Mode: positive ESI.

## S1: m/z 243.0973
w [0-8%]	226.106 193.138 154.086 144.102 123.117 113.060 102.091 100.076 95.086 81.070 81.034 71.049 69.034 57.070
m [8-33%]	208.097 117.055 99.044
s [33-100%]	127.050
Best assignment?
Main product ions: 127.050 C5H7N2O2+, 117.055 C5H9O3+, 99.044 C5H7O2+. Formula C10H14N2O5, ion [M+H]+. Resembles Thymidine (Cc1cn(C2CC(O)C(CO)O2)c(=O)nc1O) but not peak for peak; possibly an isomer. Elutes at 0.5 min.

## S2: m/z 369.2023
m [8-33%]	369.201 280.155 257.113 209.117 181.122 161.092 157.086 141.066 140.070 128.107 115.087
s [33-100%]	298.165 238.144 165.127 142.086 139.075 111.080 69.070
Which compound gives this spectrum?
Assigned ions: 298.165 C15H24NO5+, 238.144 C13H20NO3+, 165.127 C11H17O+, 142.086 C7H12NO2+, 139.075 C8H11O2+, 111.080 C7H11O+. Ion formula C18H29N2O6+; adduct and structure open. Elutes at 3.1 min.

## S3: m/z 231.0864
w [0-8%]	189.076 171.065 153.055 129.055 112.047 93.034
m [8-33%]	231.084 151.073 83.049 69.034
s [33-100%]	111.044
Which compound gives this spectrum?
Assigned ions: 111.044 C6H7O2+, 83.049 C5H7O+. Level 3: related to the [M+H-H2O]+ ion of Quinic acid, O=C(O)C1(O)CC(O)C(O)C(O)C1, with +C3H4O (+56.0262 Da). Ion formula C10H15O6+. The link is tentative. Elutes at 0.5 min.

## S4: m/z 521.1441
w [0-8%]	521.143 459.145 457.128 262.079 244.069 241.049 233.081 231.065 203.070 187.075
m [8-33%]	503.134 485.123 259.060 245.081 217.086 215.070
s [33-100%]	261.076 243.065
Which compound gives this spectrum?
Fragment formulas: 261.076 C14H13O5+, 245.081 C14H13O4+, 243.065 C14H11O4+, 217.086 C13H13O3+. Ion formula probably C28H25O10+. Elutes at 3.5 min.

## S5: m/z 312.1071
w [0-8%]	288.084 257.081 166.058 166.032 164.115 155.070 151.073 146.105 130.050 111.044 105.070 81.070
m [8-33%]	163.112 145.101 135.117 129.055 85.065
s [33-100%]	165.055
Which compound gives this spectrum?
Ion formula C14H18NO7+; adduct and structure open. Likely class: Carboxylic acids and derivatives. Elutes at 3.3 min.

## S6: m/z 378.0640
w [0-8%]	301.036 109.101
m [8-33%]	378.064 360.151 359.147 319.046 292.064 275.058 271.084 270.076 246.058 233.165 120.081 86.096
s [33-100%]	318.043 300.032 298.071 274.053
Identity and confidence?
Assigned ions: 318.043 C15H12NO5S+, 300.032 C15H10NO4S+, 298.071 C16H12NO5+, 292.064 C14H14NO4S+, 274.053 C14H12NO3S+, 270.076 C15H12NO4+. Ion formula probably C17H16NO7S+. Elutes at 3.4 min.

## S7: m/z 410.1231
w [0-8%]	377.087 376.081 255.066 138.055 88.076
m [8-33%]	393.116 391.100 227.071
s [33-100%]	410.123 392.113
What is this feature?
Fragment formulas: 392.113 C22H18NO6+, 376.081 C21H14NO6+, 255.066 C15H11O4+, 227.071 C14H11O3+, 88.076 C4H10NO+. Ion formula probably C22H20NO7+. Elutes at 3.6 min.

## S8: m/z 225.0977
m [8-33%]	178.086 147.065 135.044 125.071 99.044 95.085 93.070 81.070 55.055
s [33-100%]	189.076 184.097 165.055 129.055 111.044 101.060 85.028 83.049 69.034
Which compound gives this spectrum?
C8H17O7+; most likely C8H16O7 as [M+H]+. No structure assigned. Elutes at 0.3 min.

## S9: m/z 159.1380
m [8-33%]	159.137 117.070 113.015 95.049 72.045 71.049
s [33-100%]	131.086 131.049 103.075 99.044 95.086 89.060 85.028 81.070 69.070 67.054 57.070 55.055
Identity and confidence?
Assigned ions: 103.075 C5H11O2+, 81.070 C6H9+, 69.070 C5H9+, 57.070 C4H9+. C9H19O2+; most likely C9H18O2 as [M+H]+. No structure assigned. Elutes at 0.2 min.
Candidates for C9H18O2 [M+H]+, with the chance of each: Perlargonic acid, CCCCCCCCC(=O)O, p=0.11; 7-methyloctanoic acid, CC(C)CCCCCC(=O)O, p=0.09; 4-Methyl-octanoic Acid, CCCCC(C)CCC(=O)O, p=0.04; something else, p=0.76

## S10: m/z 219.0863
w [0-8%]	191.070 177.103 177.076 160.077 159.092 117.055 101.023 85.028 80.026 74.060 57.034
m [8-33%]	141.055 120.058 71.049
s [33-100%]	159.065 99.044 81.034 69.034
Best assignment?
C9H15O6+; most likely C9H14O6 as [M+H]+. No structure assigned. Elutes at 0.4 min.

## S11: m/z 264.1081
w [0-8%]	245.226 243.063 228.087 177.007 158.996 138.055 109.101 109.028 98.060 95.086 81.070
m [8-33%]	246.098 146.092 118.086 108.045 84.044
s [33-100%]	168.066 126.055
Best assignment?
Assigned ions: 246.098 C10H16NO6+, 168.066 C8H10NO3+, 126.055 C6H8NO2+, 118.086 C5H12NO2+, 108.045 C6H6NO+, 84.044 C4H6NO+. C10H18NO7+; most likely C10H17NO7 as [M+H]+. No structure assigned. Elutes at 0.3 min.
Candidates for C10H17NO7 [M+H]+, with the chance of each: CC(=O)NC1C(O)OC(COC(C)=O)C(O)C1O, p=0.28; CC(=O)N(C(C)=O)C1C(O)OC(CO)C(O)C1O, p=0.09; something else, p=0.63

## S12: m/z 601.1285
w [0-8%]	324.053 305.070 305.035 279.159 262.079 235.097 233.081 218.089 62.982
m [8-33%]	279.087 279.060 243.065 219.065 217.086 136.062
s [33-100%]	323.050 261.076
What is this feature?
Not annotated. Elutes at 3.5 min.

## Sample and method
Source: Alternaria
Mass spectrometer: Q Exactive
Study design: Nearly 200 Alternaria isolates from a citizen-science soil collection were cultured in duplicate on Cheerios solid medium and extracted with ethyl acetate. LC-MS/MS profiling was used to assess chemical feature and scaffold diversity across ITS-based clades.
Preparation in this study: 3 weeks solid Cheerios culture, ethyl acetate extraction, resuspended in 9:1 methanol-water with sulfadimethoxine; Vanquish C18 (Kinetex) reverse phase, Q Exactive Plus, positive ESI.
Time: 3 weeks
Material: fungal culture extract
Method: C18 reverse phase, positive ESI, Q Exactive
Extract: ethyl acetate
Project: Chemical and Genetic Fungal Diversity
MassIVE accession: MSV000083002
